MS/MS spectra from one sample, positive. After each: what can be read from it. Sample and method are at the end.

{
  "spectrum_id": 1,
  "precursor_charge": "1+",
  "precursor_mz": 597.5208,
  "data": [[115.086,100,"C5H11N2O+"],[116.068,18],[133.096,12,"C5H13N2O2+"],[141.063,12],[237.220,19,"C16H29O+"],[305.294,10,"C20H37N2+"],[323.274,8,"C24H35+"],[324.255,23,"C19H34NO3+"],[333.285,10],[341.275,9],[342.279,8],[343.293,16,"C19H39N2O3+"],[351.302,20,"C21H39N2O2+"],[352.286,31,"C21H38NO3+"],[369.309,29,"C21H41N2O3+"],[370.311,12],[387.322,8,"C21H43N2O4+"],[597.516,28,"precursor"]]
}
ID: Ion C35H69N2O5+, likely [M+H]+ of C35H68N2O5; structure open. Class: Carboxylic acids and derivatives. It comes off at 560 s.
Possible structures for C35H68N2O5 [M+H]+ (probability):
  CCCCCCCCCCCCCC(=O)OC(CCCCCCCCCCCCC)CC(=O)NC(CCCN)C(=O)O (in silico) 0.16
  other 0.84

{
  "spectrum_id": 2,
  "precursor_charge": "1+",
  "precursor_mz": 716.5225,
  "data": [[97.100,5,"C7H13+"],[109.100,6,"C8H13+"],[121.098,5],[135.116,8,"C10H15+"],[184.077,5,"C12H10NO+"],[237.221,7,"C16H29O+"],[265.250,8],[311.261,5],[362.339,8,"C24H44NO+"],[383.302,28],[384.308,5,"C22H42NO4+"],[392.314,7,"C24H42NO3+"],[397.314,7],[411.333,26],[412.330,4],[575.504,100,"C37H67O4+"],[576.506,35],[577.513,8]]
}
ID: Fragments are those of a phosphatidylethanolamine. Mass fits PE 34:2, C39H74NO8P, as [M+H]+. Only the total of carbons and double bonds is known. It comes off at 486 s.

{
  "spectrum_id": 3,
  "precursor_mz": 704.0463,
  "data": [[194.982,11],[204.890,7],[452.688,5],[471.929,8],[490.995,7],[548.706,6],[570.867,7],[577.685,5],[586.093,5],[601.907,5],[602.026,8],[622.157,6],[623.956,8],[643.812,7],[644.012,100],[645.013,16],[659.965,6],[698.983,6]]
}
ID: No confident match or formula. It comes off at 771 s.

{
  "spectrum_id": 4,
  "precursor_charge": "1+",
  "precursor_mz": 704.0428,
  "data": [[284.150,9,"C14H22NO5+"],[413.752,7],[439.037,7],[467.073,8],[478.011,8],[536.730,9],[544.870,7],[545.713,10],[560.656,6],[602.033,16],[602.089,7],[622.017,6],[639.602,6],[644.006,100],[644.120,9],[645.028,13],[646.014,6],[695.973,9]]
}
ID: Best formula C19H21ClF3N3O20 as [M+H]+; not identified further. It comes off at 772 s.

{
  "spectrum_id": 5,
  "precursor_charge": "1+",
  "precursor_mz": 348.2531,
  "data": [[105.068,33],[108.089,10],[117.067,12],[118.086,100,"C5H12NO2+"],[119.088,13],[129.067,18],[131.086,43,"C10H11+"],[132.086,8],[143.083,12],[146.100,10],[156.033,10],[203.068,7],[232.173,9],[281.266,6],[291.121,8],[292.220,9],[314.245,8],[337.296,8]]
}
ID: Ion formula C21H34NO3+; adduct and structure open. It comes off at 374 s.

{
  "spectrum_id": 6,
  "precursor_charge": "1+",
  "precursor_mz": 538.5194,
  "data": [[282.279,100,"C18H36NO+"],[283.282,27],[284.277,3],[300.289,15,"C18H38NO2+"],[301.292,5]]
}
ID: Ion C34H68NO3+, likely [M+H]+ of C34H67NO3; structure open. Class: Fatty Acyls. It comes off at 657 s.
Possible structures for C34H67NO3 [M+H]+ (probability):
  2-(hexadecanoylamino)ethyl hexadecanoate, CCCCCCCCCCCCCCCC(=O)NCCOC(=O)CCCCCCCCCCCCCCC 0.25
  N-hexadecanoyl-N-(2-hydroxyethyl)hexadecanamide, CCCCCCCCCCCCCCCC(=O)N(CCO)C(=O)CCCCCCCCCCCCCCC 0.06
  other 0.69

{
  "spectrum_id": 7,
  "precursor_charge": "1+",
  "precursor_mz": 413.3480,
  "data": [[112.088,9,"C5H10N3+"],[115.089,7],[116.070,21,"C5H10NO2+"],[130.098,19,"C5H12N3O+"],[133.105,10],[157.104,12],[158.093,100,"C6H12N3O2+"],[175.004,7],[175.118,60,"C6H15N4O2+"],[175.173,8],[176.116,14],[335.308,9,"C21H39N2O+ loss of CH6N2O2"],[351.305,9],[352.281,15],[354.294,29],[396.323,19,"C22H42N3O3+ loss of NH3"],[411.330,32],[413.345,96,"precursor"]]
}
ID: Ion C22H45N4O3+, likely [M+H]+ of C22H44N4O3; structure open. Class: Carboxylic acids and derivatives. It comes off at 739 s.
Possible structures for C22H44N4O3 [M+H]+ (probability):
  C16:0 N-Acyl Arginine, CCCCCCCCCCCCCCCC(=O)NC(CCCN=C(N)N)C(=O)O 0.17
  other 0.83

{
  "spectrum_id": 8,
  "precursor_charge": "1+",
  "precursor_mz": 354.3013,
  "data": [[95.084,24,"C7H11+"],[99.122,11],[111.083,14],[113.082,15],[116.068,11],[118.086,100,"C5H12NO2+"],[122.105,12],[132.095,48],[135.115,16],[149.133,16,"C11H17+"],[150.068,14],[151.146,12],[153.130,17],[174.128,14,"C12H16N+"],[178.140,12],[233.223,12],[237.227,11],[310.309,33,"C20H40NO+ loss of CO2"]]
}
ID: Ion formula C21H40NO3+; adduct and structure open. Class: Carboxylic acids and derivatives. It comes off at 489 s.

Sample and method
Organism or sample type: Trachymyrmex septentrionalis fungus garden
Instrument: maXis
This injection: material: fungus garden; latitude and longitude as deposited: 34.92 N, 79.35 W; method: reverse phase C18, ESI positive, maXis Q-TOF; extract: dichloromethane-methanol 2:1
Title: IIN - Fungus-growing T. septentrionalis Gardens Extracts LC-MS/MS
